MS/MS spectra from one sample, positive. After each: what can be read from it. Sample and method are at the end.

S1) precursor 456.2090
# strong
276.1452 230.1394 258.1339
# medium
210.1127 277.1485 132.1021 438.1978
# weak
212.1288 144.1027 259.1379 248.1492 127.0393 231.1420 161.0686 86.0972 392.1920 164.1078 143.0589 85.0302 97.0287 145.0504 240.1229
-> C18H34NO12+; most likely C18H33NO12 as [M+H]+. No structure assigned. Estimated probability 0.98. Retention 24 s.
Chance of each structure for C18H33NO12 [M+H]+: 0.23 CC(C)CC(NCC1(O)OCC(O)C(OC2OC(CO)C(O)C(O)C2O)C1O)C(=O)O; 0.13 CC(C)CC(NCC1(O)OC(CO)C(OC2OC(CO)C(O)C(O)C2O)C1O)C(=O)O; 0.64 not listed
Peak formulas, by exact mass: 86.0972 C5H12N+; 127.0393 C6H7O3+; 132.1021 C6H14NO2+; 144.1027 C7H14NO2+; 210.1127 C11H16NO3+; 212.1288 C11H18NO3+; 230.1394 C11H20NO4+; 248.1492 C11H22NO5+; 258.1339 C12H20NO5+; 276.1452 C12H22NO6+; 392.1920 C17H30NO9+; 438.1978 C18H32NO11+

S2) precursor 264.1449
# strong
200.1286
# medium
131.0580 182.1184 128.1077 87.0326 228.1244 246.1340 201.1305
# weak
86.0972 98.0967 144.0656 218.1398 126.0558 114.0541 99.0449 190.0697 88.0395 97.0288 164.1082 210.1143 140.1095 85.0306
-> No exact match. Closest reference: a known compound, CC(C)(C)C(N)C(=O)OCC(=O)C(O)C(O)C(O)CO ([M+H]+ 294.1547), shifted by -30.0106 (-CH2O). 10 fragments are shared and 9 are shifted. Formula C11H21NO6, [M+H]+. The link is tentative. Retention 25 s.
Peak formulas, by exact mass: 85.0306 C4H5O2+; 86.0972 C5H12N+; 97.0288 C5H5O2+; 98.0967 C6H12N+; 126.0558 C6H8NO2+; 128.1077 C7H14NO+; 140.1095 C8H14NO+; 164.1082 C10H14NO+; 182.1184 C10H16NO2+; 200.1286 C10H18NO3+; 210.1143 C11H16NO3+; 218.1398 C10H20NO4+; 228.1244 C11H18NO4+; 246.1340 C11H20NO5+

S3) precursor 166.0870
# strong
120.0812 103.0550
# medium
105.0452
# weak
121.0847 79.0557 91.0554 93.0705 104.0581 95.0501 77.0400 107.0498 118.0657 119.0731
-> C9H11NO2, seen as [M+H]+. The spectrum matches Phenylalanine, NC(Cc1ccccc1)C(=O)O (MSI level 2). Belongs to Carboxylic acids and derivatives. Retention 29 s.
Peak formulas, by exact mass: 79.0557 C6H7+ from *c1ccccc1; 91.0554 C7H7+ benzyl/tropylium; 93.0705 C7H9+ from *Cc1ccccc1; 95.0501 C6H7O+; 103.0550 C8H7+; 118.0657 C8H8N+; 120.0812 C8H10N+ phenylalanine immonium

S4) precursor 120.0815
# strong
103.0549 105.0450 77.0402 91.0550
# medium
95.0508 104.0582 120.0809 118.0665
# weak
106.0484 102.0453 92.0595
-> The ion is C8H10N+. Possibly formed in the source. Estimated probability 1.00. Retention 29 s.
Peak formulas, by exact mass: 77.0402 C6H5+; 91.0550 C7H7+; 103.0549 C8H7+; 120.0809 C8H10N+ precursor

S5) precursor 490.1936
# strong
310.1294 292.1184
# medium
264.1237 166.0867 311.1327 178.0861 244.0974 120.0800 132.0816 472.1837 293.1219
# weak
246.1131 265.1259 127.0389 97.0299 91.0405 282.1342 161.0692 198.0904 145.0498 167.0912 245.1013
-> C21H32NO12+; most likely C21H31NO12 as [M+H]+. No structure assigned. Class: Carboxylic acids and derivatives. Estimated probability 0.99. Retention 31 s.
Chance of each structure for C21H31NO12 [M+H]+: 0.24 O=C(O)C(Cc1ccccc1)NCC1(O)OCC(O)C(OC2OC(CO)C(O)C(O)C2O)C1O; 0.06 O=C(O)C(Cc1ccccc1)NCC1(O)OC(CO)C(OC2OC(CO)C(O)C(O)C2O)C1O (in silico); 0.70 not listed
Peak formulas, by exact mass: 120.0800 C8H10N+; 132.0816 C9H10N+; 166.0867 C9H12NO2+; 178.0861 C10H12NO2+; 244.0974 C14H14NO3+; 246.1131 C14H16NO3+; 264.1237 C14H18NO4+; 292.1184 C15H18NO5+; 310.1294 C15H20NO6+; 472.1837 C21H30NO11+

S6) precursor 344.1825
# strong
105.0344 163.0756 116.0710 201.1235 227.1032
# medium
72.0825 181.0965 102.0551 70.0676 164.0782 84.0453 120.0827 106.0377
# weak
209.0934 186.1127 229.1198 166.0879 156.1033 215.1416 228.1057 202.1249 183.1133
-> C15H26N3O6+; most likely C15H25N3O6 as [M+H]+. No structure assigned. Class: Carboxylic acids and derivatives. Estimated probability 0.99. Retention 33 s.
Chance of each structure for C15H25N3O6 [M+H]+: 0.48 Glu-Val-Pro, CC(C)C(NC(=O)C(N)CCC(=O)O)C(=O)N1CCCC1C(=O)O; 0.52 not listed
Peak formulas, by exact mass: 72.0825 C4H10N+; 84.0453 C4H6NO+; 102.0551 C4H8NO2+; 105.0344 C7H5O+; 116.0710 C5H10NO2+; 120.0827 C8H10N+; 156.1033 C8H14NO2+; 163.0756 C10H11O2+; 166.0879 C9H12NO2+; 181.0965 C9H13N2O2+; 186.1127 C9H16NO3+; 201.1235 C9H17N2O3+; 209.0934 C10H13N2O3+; 215.1416 C10H19N2O3+; 227.1032 C10H15N2O4+; 229.1198 C10H17N2O4+

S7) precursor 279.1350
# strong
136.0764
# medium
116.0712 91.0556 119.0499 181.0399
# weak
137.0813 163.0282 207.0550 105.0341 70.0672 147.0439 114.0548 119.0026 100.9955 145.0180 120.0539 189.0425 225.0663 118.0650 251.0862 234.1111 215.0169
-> Tentative: tyrosyl-proline (C14H18N2O4, [M+H]+), NC(Cc1ccc(O)cc1)C(=O)N1CCCC1C(=O)O, or a close isomer. Class: Organic acids and derivatives > Carboxylic acids and derivatives. Retention 38 s.
Peak formulas, by exact mass: 70.0672 C4H8N+; 91.0556 C7H7+; 114.0548 C5H8NO2+; 116.0712 C5H10NO2+; 118.0650 C8H8N+; 119.0499 C8H7O+; 136.0764 C8H10NO+; 147.0439 C9H7O2+

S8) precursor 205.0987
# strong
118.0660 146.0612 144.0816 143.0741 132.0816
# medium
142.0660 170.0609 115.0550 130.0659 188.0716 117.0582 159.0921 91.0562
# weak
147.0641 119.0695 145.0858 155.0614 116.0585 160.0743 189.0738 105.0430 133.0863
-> [M+H]+, C11H12N2O2, c1[nH]c2ccccc2c1CC(N)C(=O)O, Tryptophan [level 2] No standard was run, so an isomer is possible. (Organoheterocyclic compounds > Indoles and derivatives). Retention 53 s.
Peak formulas, by exact mass: 91.0562 C7H7+; 115.0550 C9H7+; 118.0660 C8H8N+ from *c1c[nH]c2ccccc12; 130.0659 C9H8N+ indolylmethyl (quinolinium); 132.0816 C9H10N+ from *Cc1c[nH]c2ccccc12; 142.0660 C10H8N+; 144.0816 C10H10N+; 146.0612 C9H8NO+; 159.0921 C10H11N2+ tryptophan immonium; 170.0609 C11H8NO+; 188.0716 C11H10NO2+

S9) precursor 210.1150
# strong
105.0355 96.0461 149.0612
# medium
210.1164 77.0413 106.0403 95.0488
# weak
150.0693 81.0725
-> The ion is C11H16NO3+. Estimated probability 0.96. Retention 92 s.
Chance of each structure for C11H15NO3 [M+H]+: 0.22 N,N-bis(2-hydroxyethyl)benzamide, O=C(c1ccccc1)N(CCO)CCO; 0.78 not listed
Peak formulas, by exact mass: 95.0488 C6H7O+; 96.0461 C5H6NO+; 105.0355 C7H5O+; 149.0612 C9H9O2+

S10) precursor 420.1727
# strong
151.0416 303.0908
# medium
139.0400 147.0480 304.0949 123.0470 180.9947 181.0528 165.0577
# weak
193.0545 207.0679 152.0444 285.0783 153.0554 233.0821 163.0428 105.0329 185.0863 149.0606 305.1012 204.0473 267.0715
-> Formula C21H23F2N3O4 ([M+H]+), rings plus double bonds: 11. No structure assigned. Retention 150 s.
Peak formulas, by exact mass: 123.0470 C4H8FO3+; 165.0577 C6H10FO4+; 207.0679 C11H11O4+; 233.0821 C13H13O4+

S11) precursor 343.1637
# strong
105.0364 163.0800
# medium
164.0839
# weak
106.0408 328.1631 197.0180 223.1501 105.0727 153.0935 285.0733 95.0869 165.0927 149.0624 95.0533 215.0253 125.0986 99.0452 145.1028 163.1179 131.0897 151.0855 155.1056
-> No annotation. Retention 251 s.

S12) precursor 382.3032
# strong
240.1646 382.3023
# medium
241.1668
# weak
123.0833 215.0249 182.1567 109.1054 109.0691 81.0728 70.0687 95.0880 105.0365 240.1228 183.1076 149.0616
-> Unknown. Retention 306 s.

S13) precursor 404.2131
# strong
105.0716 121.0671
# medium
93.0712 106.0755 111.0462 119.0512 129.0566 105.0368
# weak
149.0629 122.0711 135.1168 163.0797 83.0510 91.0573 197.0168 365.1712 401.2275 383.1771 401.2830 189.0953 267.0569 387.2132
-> C22H30NO6+; most likely C22H26O6 as [M+NH4]+. No structure assigned. Estimated probability 0.92. Retention 322 s.
Chance of each structure for C22H26O6 [M+NH4]+: 0.47 Cc1ccc(C2OC3COC(c4ccc(C)cc4)OC3C(C(O)CO)O2)cc1; 0.09 Cc1ccc(C2OCC(C(O)C(O)C3COC(c4ccc(C)cc4)O3)O2)cc1; 0.04 Cc1ccccc1C1OC2COC(c3ccccc3C)OC2C(C(O)CO)O1; 0.03 Cc1ccc(C2OCC(C3OC(c4ccc(C)cc4)OC3C(O)CO)O2)cc1; 0.37 not listed
Peak formulas, by exact mass: 83.0510 C5H7O+; 93.0712 C7H9+; 105.0716 C8H9+; 111.0462 C6H7O2+; 119.0512 C8H7O+; 121.0671 C8H9O+; 129.0566 C6H9O3+; 135.1168 C10H15+

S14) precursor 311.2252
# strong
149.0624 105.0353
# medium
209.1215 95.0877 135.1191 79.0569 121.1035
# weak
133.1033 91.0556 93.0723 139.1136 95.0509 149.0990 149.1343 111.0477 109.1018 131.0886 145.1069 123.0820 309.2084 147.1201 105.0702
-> The ion is C18H31O4+. Estimated probability 0.99. Retention 327 s.
Peak formulas, by exact mass: 91.0556 C7H7+; 93.0723 C7H9+; 95.0509 C6H7O+; 95.0877 C7H11+; 105.0353 C7H5O+; 105.0702 C8H9+; 109.1018 C8H13+; 121.1035 C9H13+; 123.0820 C8H11O+; 133.1033 C10H13+; 135.1191 C10H15+; 139.1136 C9H15O+; 149.0624 C9H9O2+; 149.0990 C10H13O+; 149.1343 C11H17+

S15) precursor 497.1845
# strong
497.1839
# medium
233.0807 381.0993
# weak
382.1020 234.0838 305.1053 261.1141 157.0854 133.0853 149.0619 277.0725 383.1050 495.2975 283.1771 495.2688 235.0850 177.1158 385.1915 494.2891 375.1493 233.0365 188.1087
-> C25H30NaO9+; most likely C25H30O9 as [M+Na]+. No structure assigned. Class: Benzene and substituted derivatives. Estimated probability 0.92. Retention 341 s.
Peak formulas, by exact mass: 133.0853 C6H13O3+; 305.1053 C16H17O6+; 381.0993 C19H18NaO7+; 497.1839 C25H30NaO9+ precursor

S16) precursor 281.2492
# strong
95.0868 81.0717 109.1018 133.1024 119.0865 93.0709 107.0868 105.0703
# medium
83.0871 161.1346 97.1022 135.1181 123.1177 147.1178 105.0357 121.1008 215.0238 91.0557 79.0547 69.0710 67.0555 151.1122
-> Tentative composition C18H33O2+. Estimated probability 0.80. Retention 367 s.
Peak formulas, by exact mass: 67.0555 C5H7+; 69.0710 C5H9+; 79.0547 C6H7+; 81.0717 C6H9+; 83.0871 C6H11+; 91.0557 C7H7+; 93.0709 C7H9+; 95.0868 C7H11+; 97.1022 C7H13+; 105.0703 C8H9+; 107.0868 C8H11+; 109.1018 C8H13+; 119.0865 C9H11+; 121.1008 C9H13+; 123.1177 C9H15+; 133.1024 C10H13+; 135.1181 C10H15+; 147.1178 C11H15+; 151.1122 C10H15O+

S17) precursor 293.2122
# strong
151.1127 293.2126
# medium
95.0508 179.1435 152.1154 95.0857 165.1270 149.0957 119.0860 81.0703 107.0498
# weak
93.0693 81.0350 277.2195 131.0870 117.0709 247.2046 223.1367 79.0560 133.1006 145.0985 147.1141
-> The ion is C18H29O3+. Estimated probability 1.00. Retention 376 s.
Peak formulas, by exact mass: 79.0560 C6H7+; 81.0350 C5H5O+; 81.0703 C6H9+; 93.0693 C7H9+; 95.0508 C6H7O+; 95.0857 C7H11+; 107.0498 C7H7O+; 117.0709 C9H9+; 119.0860 C9H11+; 131.0870 C10H11+; 133.1006 C10H13+; 149.0957 C10H13O+; 151.1127 C10H15O+; 165.1270 C11H17O+; 179.1435 C12H19O+; 223.1367 C13H19O3+; 247.2046 C17H27O+; 293.2126 C18H29O3+ precursor

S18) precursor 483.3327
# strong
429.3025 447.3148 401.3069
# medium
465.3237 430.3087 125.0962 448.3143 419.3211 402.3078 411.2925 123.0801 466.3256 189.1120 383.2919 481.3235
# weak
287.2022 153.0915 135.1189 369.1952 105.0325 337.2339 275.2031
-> The ion is C27H47O7+. Estimated probability 0.99. Retention 381 s.
Peak formulas, by exact mass: 105.0325 C7H5O+; 123.0801 C8H11O+; 125.0962 C8H13O+; 135.1189 C10H15+; 153.0915 C9H13O2+; 189.1120 C9H17O4+; 275.2031 C18H27O2+; 369.1952 C19H29O7+; 401.3069 C26H41O3+; 411.2925 C27H39O3+; 419.3211 C26H43O4+; 429.3025 C27H41O4+; 447.3148 C27H43O5+; 465.3237 C27H45O6+

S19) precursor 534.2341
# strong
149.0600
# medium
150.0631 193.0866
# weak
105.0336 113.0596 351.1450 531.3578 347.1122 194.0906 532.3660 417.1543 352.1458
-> C27H36NO10+; most likely C27H32O10 as [M+NH4]+. No structure assigned. Class: Benzene and substituted derivatives. Estimated probability 0.93. Retention 389 s.
Chance of each structure for C27H32O10 [M+NH4]+: 0.17 O=C(CCCC(=O)OCCOCCOC(=O)c1ccccc1)OCCOCCOC(=O)c1ccccc1 (in silico); 0.03 CC(CC(=O)OCCOCCOC(=O)c1ccccc1)C(=O)OCCOCCOC(=O)c1ccccc1 (in silico); 0.80 not listed
Peak formulas, by exact mass: 105.0336 C7H5O+; 149.0600 C9H9O2+; 193.0866 C11H13O3+

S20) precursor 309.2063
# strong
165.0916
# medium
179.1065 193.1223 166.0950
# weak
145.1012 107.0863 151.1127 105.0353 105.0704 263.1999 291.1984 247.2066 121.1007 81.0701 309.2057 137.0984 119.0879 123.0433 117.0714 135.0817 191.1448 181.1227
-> The ion is C18H29O4+. Estimated probability 1.00. Retention 389 s.
Peak formulas, by exact mass: 105.0353 C7H5O+; 105.0704 C8H9+; 107.0863 C8H11+; 145.1012 C11H13+; 151.1127 C10H15O+; 165.0916 C10H13O2+; 179.1065 C11H15O2+; 193.1223 C12H17O2+; 263.1999 C17H27O2+; 309.2057 C18H29O4+ precursor

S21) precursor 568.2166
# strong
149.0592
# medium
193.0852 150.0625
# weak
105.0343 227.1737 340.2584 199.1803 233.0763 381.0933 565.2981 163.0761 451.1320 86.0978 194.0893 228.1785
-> C30H34NO10+; most likely C30H30O10 as [M+NH4]+. No structure assigned. Estimated probability 0.97. Retention 403 s.
Chance of each structure for C30H30O10 [M+NH4]+: 0.19 O=C(OCCOCCOC(=O)c1ccccc1C(=O)OCCOCCOC(=O)c1ccccc1)c1ccccc1 (in silico); 0.81 not listed
Peak formulas, by exact mass: 105.0343 C7H5O+; 149.0592 C9H9O2+; 193.0852 C11H13O3+

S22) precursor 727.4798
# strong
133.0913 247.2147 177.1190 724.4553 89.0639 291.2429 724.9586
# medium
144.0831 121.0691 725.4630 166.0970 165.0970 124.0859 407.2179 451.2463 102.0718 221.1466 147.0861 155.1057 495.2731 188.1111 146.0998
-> No confident match or formula. Retention 417 s.

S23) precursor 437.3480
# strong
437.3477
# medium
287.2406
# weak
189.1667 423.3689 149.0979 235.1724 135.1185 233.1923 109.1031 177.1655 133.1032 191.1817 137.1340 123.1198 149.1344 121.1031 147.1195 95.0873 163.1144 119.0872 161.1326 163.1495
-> The ion is C30H45O2+. Class: Prenol lipids. Estimated probability 1.00. Retention 536 s.
Chance of each structure for C30H44O2 [M+H]+: 0.08 CC1CCC2(C)CCC3(C)C(=CC(=O)C4C5(C)C=CC(=O)C(C)(C)C5CCC43C)C2C1C (in silico); 0.05 CC1(C)CCC2(C)CCC3(C)C(=CC(=O)C4C5(C)C=CC(=O)C(C)(C)C5CCC43C)C2C1 (in silico); 0.87 not listed
Peak formulas, by exact mass: 95.0873 C7H11+; 109.1031 C8H13+; 119.0872 C9H11+; 121.1031 C9H13+; 133.1032 C10H13+; 135.1185 C10H15+; 137.1340 C10H17+; 147.1195 C11H15+; 149.0979 C10H13O+; 149.1344 C11H17+; 161.1326 C12H17+; 163.1144 C11H15O+; 163.1495 C12H19+; 177.1655 C13H21+; 189.1667 C14H21+; 191.1817 C14H23+; 233.1923 C16H25O+; 235.1724 C15H23O2+; 287.2406 C20H31O+; 437.3477 C30H45O2+ precursor

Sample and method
Sample origin: Homo sapiens
MS platform: maXis
Preparation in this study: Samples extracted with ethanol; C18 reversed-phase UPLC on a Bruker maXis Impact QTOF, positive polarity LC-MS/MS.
Method: C18 RP-UPLC maXis Impact positive mode
Material: oral cavity swab
Clinical group: healthy late preterm infant
Tags: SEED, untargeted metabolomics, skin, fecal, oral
